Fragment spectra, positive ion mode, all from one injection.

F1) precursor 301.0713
strong (>30%): 286.0442 301.0688 [C16H13O6+ precursor]
medium (5-30%): 283.0614 [C16H11O5+ (loss of H2O)] 285.0375 [C15H9O6+ (loss of CH4)]
weak (<5%): 287.6958
Interpretation: Ion formula C16H13O6+; adduct and structure open. (p = 1.00). tR 18.0 min.

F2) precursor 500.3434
strong (>30%): 86.0958 [C5H12N+] 185.1291 [C9H17N2O2+]
medium (5-30%): 87.0827 139.1195 157.1311 199.1805 [C11H23N2O+] 213.0810 [C4H13N4O6+] 225.1963 [C13H25N2O+] 227.1804 [C17H23+] 253.1815 259.0198 271.0549 338.1118
weak (<5%): 233.0913 450.1384
Interpretation: Likely formula C24H45N5O6 ([M+H]+, ion C24H46N5O6+). Class: Polypeptides. (p = 0.92). tR 18.1 min.

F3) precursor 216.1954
strong (>30%): 55.0550 [C4H7+ (loss of C8H19NO2)] 57.0700 [C4H9+ (loss of C8H17NO2)] 81.0660 85.0609 93.0666 107.0871 [C8H11+ (loss of C4H15NO2)] 128.1014 163.1472 [C12H19+ (loss of 2 H2O + NH3)] 181.1561
medium (5-30%): 69.0682 [C5H9+ (loss of C7H17NO2)] 156.1785
Interpretation: Ion formula C12H26NO2+; adduct and structure open. (p = 0.97). tR 18.1 min.

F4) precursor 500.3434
strong (>30%): 86.0964 [C5H12N+]
medium (5-30%): 157.1345 [C8H17N2O+] 165.8141 185.1243 203.1410 227.1699 271.0591
weak (<5%): 59.0746 199.1674 225.1944
Interpretation: Ion formula C24H46N5O6+; adduct and structure open. Class: Polypeptides. (p = 0.97). tR 18.3 min.

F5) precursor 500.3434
strong (>30%): 86.0968 [C5H12N+] 185.1270 [C9H17N2O2+]
medium (5-30%): 157.1310 186.1292 199.1854 203.1368 253.1839 [C9H25N4O4+] 271.0471
weak (<5%): 184.1451 [C9H18N3O+] 263.1970 273.0627 298.2063 298.3162
Interpretation: Likely formula C24H45N5O6 ([M+H]+, ion C24H46N5O6+). Class: Polypeptides. (p = 0.93). tR 18.3 min.

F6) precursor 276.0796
strong (>30%): 244.0542 [C12H10N3OS+ (loss of CH4O)] 276.0768 [C13H14N3O2S+ precursor]
medium (5-30%): 141.0536 158.0811 159.0502 182.0694 [C11H8N3+ (loss of C2H6O2S)] 202.0694 210.0712 217.0423 [C11H9N2OS+ (loss of C2H5NO)] 228.0781 229.0163 231.0624 242.0416 245.2539 258.0669 [C13H12N3OS+ (loss of H2O)]
weak (<5%): 78.0360 230.0385 243.0395 255.8366
Interpretation: Formula C13H13N3O2S, ion [M+H]+. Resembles Collismycin A (COc1cc(-c2ccccn2)nc(C=NO)c1SC) but not peak for peak; possibly an isomer. Compound class: Organoheterocyclic compounds > Pyridines and derivatives. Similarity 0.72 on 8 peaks. tR 18.3 min.

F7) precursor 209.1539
strong (>30%): 55.0552 [C4H7+ (loss of C9H14O2)] 69.0710 [C5H9+ (loss of C8H12O2)] 81.0688 [C6H9+ (loss of C7H12O2)] 107.0846 [C8H11+ (loss of C5H10O2)] 121.0635 [C8H9O+ (loss of C5H12O)] 121.1024 [C9H13+ (loss of C4H8O2)] 131.0831 135.0864 163.1477 [C12H19+ (loss of CH2O2)]
medium (5-30%): 53.0418 67.0593 83.0034 85.0627 [C5H9O+ (loss of C8H12O)] 93.0603 97.0995 [C7H13+ (loss of C6H8O2)] 99.0411 107.0481 [C7H7O+ (loss of C6H14O)] 147.1136 149.0974 [C10H13O+ (loss of C3H8O)] 173.1263
weak (<5%): 79.0492
Interpretation: Ion formula C13H21O2+; adduct and structure open. (p = 0.96). tR 18.4 min.

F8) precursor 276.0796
strong (>30%): 244.0533 [C12H10N3OS+ (loss of CH4O)] 276.0821 [C13H14N3O2S+ precursor]
medium (5-30%): 81.0682 170.0779 182.0683 200.0274 217.0451 [C11H9N2OS+ (loss of C2H5NO)] 226.0267 232.0421 243.0495 258.0676 [C13H12N3OS+ (loss of H2O)]
weak (<5%): 156.0595 216.0302 247.7938
Interpretation: Level 3: C13H13N3O2S | [M+H]+ | Collismycin A or isomer | COc1cc(-c2ccccn2)nc(C=NO)c1SC. (Organoheterocyclic compounds > Pyridines and derivatives). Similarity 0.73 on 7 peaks. tR 18.4 min.

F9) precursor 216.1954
strong (>30%): 55.0563 83.0862 [C6H11+ (loss of C6H15NO2)] 86.0619 100.0764 [C5H10NO+ (loss of C7H16O)] 121.1033
medium (5-30%): 57.0335 [C3H5O+ (loss of C9H21NO)] 79.0535 [C6H7+ (loss of C6H19NO2)] 97.0631 [C6H9O+ (loss of C6H17NO)] 97.0993 [C7H13+ (loss of C5H13NO2)] 98.1066 163.1529
Interpretation: Ion formula C12H26NO2+; adduct and structure open. (p = 0.97). tR 18.4 min.

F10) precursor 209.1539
strong (>30%): 55.0540 [C4H7+ (loss of C9H14O2)] 69.0707 [C5H9+ (loss of C8H12O2)] 81.0682 [C6H9+ (loss of C7H12O2)] 95.0864 [C7H11+ (loss of C6H10O2)]
medium (5-30%): 57.0763 91.0534 [C7H7+ (loss of C6H14O2)] 93.0342 [C6H5O+ (loss of C7H16O)] 93.0678 107.0847 [C8H11+ (loss of C5H10O2)] 121.0958
Interpretation: Ion formula C13H21O2+; adduct and structure open. (p = 0.97). tR 18.5 min.

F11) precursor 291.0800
strong (>30%): 216.0358 231.0577 [C12H11N2OS+ (loss of C2H4O2)]
medium (5-30%): 123.1114
weak (<5%): 201.0421 217.0216 259.0469
Interpretation: Likely formula C14H14N2O3S ([M+H]+, ion C14H15N2O3S+). (p = 0.95). tR 18.7 min.

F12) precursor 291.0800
strong (>30%): 216.0333 231.0560 [C12H11N2OS+ (loss of C2H4O2)]
medium (5-30%): 114.0407 164.1406 201.0605 215.0269 [C11H7N2OS+ (loss of C3H8O2)] 259.0490
weak (<5%): 146.0542 212.0881 216.8284
Interpretation: Likely formula C14H14N2O3S ([M+H]+, ion C14H15N2O3S+). (p = 0.94). tR 18.9 min.

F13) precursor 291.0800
strong (>30%): 216.0355 231.0583 [C12H11N2OS+ (loss of C2H4O2)]
medium (5-30%): 185.0666 200.0463 259.0548 [C13H11N2O2S+ (loss of CH4O)]
weak (<5%): 142.0678 168.0640 186.0547 [C11H8NO2+ (loss of C3H7NOS)] 191.1740 202.0545 [C8H12NO3S+ (loss of C6H3N)] 216.1992 244.0596
Interpretation: Likely formula C14H14N2O3S ([M+H]+, ion C14H15N2O3S+). (p = 0.94). tR 19.1 min.

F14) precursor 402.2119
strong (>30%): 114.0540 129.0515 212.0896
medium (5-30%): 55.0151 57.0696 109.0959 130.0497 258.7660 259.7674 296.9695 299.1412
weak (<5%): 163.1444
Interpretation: Not annotated. tR 19.2 min.

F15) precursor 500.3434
strong (>30%): 86.0950 [C5H12N+] 157.1317 185.1287 [C9H17N2O2+]
medium (5-30%): 199.1796 [C11H23N2O+] 203.0439 [C10H7N2O3+] 203.1304 227.1755 [C12H23N2O2+] 259.1456 339.1456
weak (<5%): 334.0717
Interpretation: Likely formula C24H45N5O6 ([M+H]+, ion C24H46N5O6+). Class: Polypeptides. (p = 0.95). tR 19.6 min.

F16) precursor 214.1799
strong (>30%): 55.0550 [C4H7+ (loss of C8H17NO2)] 67.0535 [C5H7+ (loss of C7H17NO2)] 81.0712 [C6H9+ (loss of C6H15NO2)] 95.0851 [C7H11+ (loss of C5H13NO2)] 99.0807 [C6H11O+ (loss of C6H13NO)]
medium (5-30%): 69.0708 [C5H9+ (loss of C7H15NO2)] 79.0522 83.0528 85.0623 97.0608 97.0986 119.0890 123.0752 125.0878 161.1241 170.0760
weak (<5%): 91.0536 [C7H7+ (loss of C5H17NO2)] 109.0939 121.0930
Interpretation: Ion formula C12H24NO2+; adduct and structure open. (p = 0.93). tR 19.7 min.

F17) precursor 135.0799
strong (>30%): 91.0549 [C7H7+ (loss of C2H4O)] 105.0719 107.0848 [C8H11+ (loss of CO)]
weak (<5%): 55.0182 [C3H3O+ (loss of C6H8)]
Interpretation: Likely formula C9H10O ([M+H]+, ion C9H11O+). Class: Benzene and substituted derivatives. (p = 0.95). tR 19.9 min.
Candidates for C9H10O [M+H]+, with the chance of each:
- 3,4-Dimethylbenzaldehyde, Cc1ccc(C=O)cc1C (0.10)
- 2,4-Dimethylbenzaldehyde, Cc1ccc(C=O)c(C)c1 (0.10)
- something else (0.80)

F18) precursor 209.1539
strong (>30%): 69.0693 [C5H9+ (loss of C8H12O2)] 79.0528 [C6H7+ (loss of C7H14O2)] 91.0493 93.0688 [C7H9+ (loss of C6H12O2)] 103.0504 107.0826 109.0635 [C7H9O+ (loss of C6H12O)] 109.1002 [C8H13+ (loss of C5H8O2)] 147.1172 [C11H15+ (loss of C2H6O2)] 151.1107 [C10H15O+ (loss of C3H6O)] 209.1525 [C13H21O2+ precursor]
medium (5-30%): 67.0547 [C5H7+ (loss of C8H14O2)] 83.0792 117.0675 149.1283 191.0003
Interpretation: Ion formula C13H21O2+; adduct and structure open. (p = 0.96). tR 19.9 min.

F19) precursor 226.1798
strong (>30%): 57.0710 [C4H9+ (loss of C9H15NO2)] 69.0690 [C5H9+ (loss of C8H15NO2)] 71.0892 81.0696 [C6H9+ (loss of C7H15NO2)] 83.0854 [C6H11+ (loss of C7H13NO2)] 95.0850 [C7H11+ (loss of C6H13NO2)] 96.0847 107.0862 [C8H11+ (loss of C5H13NO2)] 156.1398 [C9H18NO+ (loss of C4H6O)] 180.1743 [C12H22N+ (loss of CH2O2)] 208.1641
medium (5-30%): 55.0502 71.0484 [C4H7O+ (loss of C9H17NO)] 79.0499 82.0630 109.0629 [C7H9O+ (loss of C6H15NO)] 111.0791 [C7H11O+ (loss of C6H13NO)] 135.1079 163.1490 [C12H19+ (loss of CH5NO2)] 173.1338 [C13H17+ (loss of 2 H2O + NH3)]
Interpretation: Ion formula C13H24NO2+; adduct and structure open. (p = 1.00). tR 20.3 min.

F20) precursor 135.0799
strong (>30%): 91.0520 105.0697 [C8H9+ (loss of CH2O)] 107.0862 [C8H11+ (loss of CO)]
medium (5-30%): 92.0581 93.0645
weak (<5%): 79.0550
Interpretation: Likely formula C9H10O ([M+H]+, ion C9H11O+). Class: Benzene and substituted derivatives. (p = 0.94). tR 20.4 min.
Candidates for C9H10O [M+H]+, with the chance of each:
- 3,4-Dimethylbenzaldehyde, Cc1ccc(C=O)cc1C (0.10)
- 2,4-Dimethylbenzaldehyde, Cc1ccc(C=O)c(C)c1 (0.10)
- something else (0.80)

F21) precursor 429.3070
strong (>30%): 86.0956 [C5H12N+] 157.1315 [C8H17N2O+]
medium (5-30%): 199.1794 [C11H23N2O+]
weak (<5%): 95.0889 368.2550
Interpretation: Likely formula C21H40N4O5 ([M+H]+, ion C21H41N4O5+). Class: Polypeptides. (p = 0.94). tR 20.9 min.
Candidates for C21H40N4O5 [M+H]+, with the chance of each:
- CC(C)CC(NC(=O)C(CC(C)C)NC(=O)C(CC(C)C)NC(=O)C(C)N)C(=O)O (in silico) (0.09)
- CCC(C)C(NC(=O)C(CC(C)C)NC(=O)C(CC(C)C)NC(=O)C(C)N)C(=O)O (in silico) (0.03)
- something else (0.88)

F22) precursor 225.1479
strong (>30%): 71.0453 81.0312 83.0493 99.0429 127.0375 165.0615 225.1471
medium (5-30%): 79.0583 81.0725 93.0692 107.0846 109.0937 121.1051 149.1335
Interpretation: Unassigned. tR 21.6 min.

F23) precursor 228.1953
strong (>30%): 67.0538 [C5H7+ (loss of C8H19NO2)] 81.0708 [C6H9+ (loss of C7H17NO2)] 93.0669 95.0852 [C7H11+ (loss of C6H15NO2)] 109.1015 [C8H13+ (loss of C5H13NO2)] 123.0788 [C8H11O+ (loss of C5H15NO)] 133.0975 175.1496 [C13H19+ (loss of 2 H2O + NH3)]
medium (5-30%): 55.0550 [C4H7+ (loss of C9H19NO2)] 83.0510 83.0846 [C6H11+ (loss of C7H15NO2)] 108.0857 119.0897 121.0935 123.1126 129.0861 149.1295
weak (<5%): 69.0700 [C5H9+ (loss of C8H17NO2)] 105.0721 107.0849 109.9406 149.1753
Interpretation: Ion formula C13H26NO2+; adduct and structure open. Class: Fatty Acyls. (p = 1.00). tR 21.8 min.

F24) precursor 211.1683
strong (>30%): 55.0524 [C4H7+ (loss of C9H16O2)] 77.0369 [C6H5+ (loss of C7H18O2)] 81.0696 [C6H9+ (loss of C7H14O2)] 95.0849 [C7H11+ (loss of C6H12O2)] 97.0995 [C7H13+ (loss of C6H10O2)]
medium (5-30%): 67.0552 [C5H7+ (loss of C8H16O2)] 69.0691 [C5H9+ (loss of C8H14O2)] 79.0542 [C6H7+ (loss of C7H16O2)] 83.0501 [C5H7O+ (loss of C8H16O)] 83.0838 [C6H11+ (loss of C7H12O2)] 93.0691 [C7H9+ (loss of C6H14O2)] 121.0953 125.0989 133.0942
weak (<5%): 109.0930
Interpretation: Ion formula C13H23O2+; adduct and structure open. (p = 1.00). tR 22.4 min.

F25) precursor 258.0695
strong (>30%): 210.0661 [C12H8N3O+ (loss of CH4S)] 258.0699 [C13H12N3OS+ precursor]
medium (5-30%): 181.0621 182.0694 [C11H8N3+ (loss of C2H4OS)] 198.0649 [C11H8N3O+ (loss of C2H4S)] 215.0548 243.0450
weak (<5%): 52.0273 61.0088 111.0367 130.0602 158.0600 [C10H8NO+ (loss of C3H4N2S)] 181.1176 183.0759 188.0380 197.0536 209.0588 214.0405 [C11H8N3S+ (loss of C2H4O)] 244.0410
Interpretation: Likely formula C13H11N3OS ([M+H]+, ion C13H12N3OS+). (p = 0.94). tR 22.8 min.

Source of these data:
Species: Streptomyces sp.
Mass spectrometer: 6530A Q-TOF LC/MS
Study design: Extracts of environmental Streptomyces and Nocardia actinobacterial isolates from Mexico were profiled by LC-MS/MS for natural products discovery. The design is a survey of isolates without treatment groups.
Preparation in this study: Bacterial extracts at 300 ng/uL, 2 uL injection, reverse phase C18 LC, positive electrospray ionization on an Agilent 6530A Q-TOF.
Run details: latitude and longitude as deposited: 26.59 N, 102.03 W
Dataset: Mexican Actinobacterial Isolates
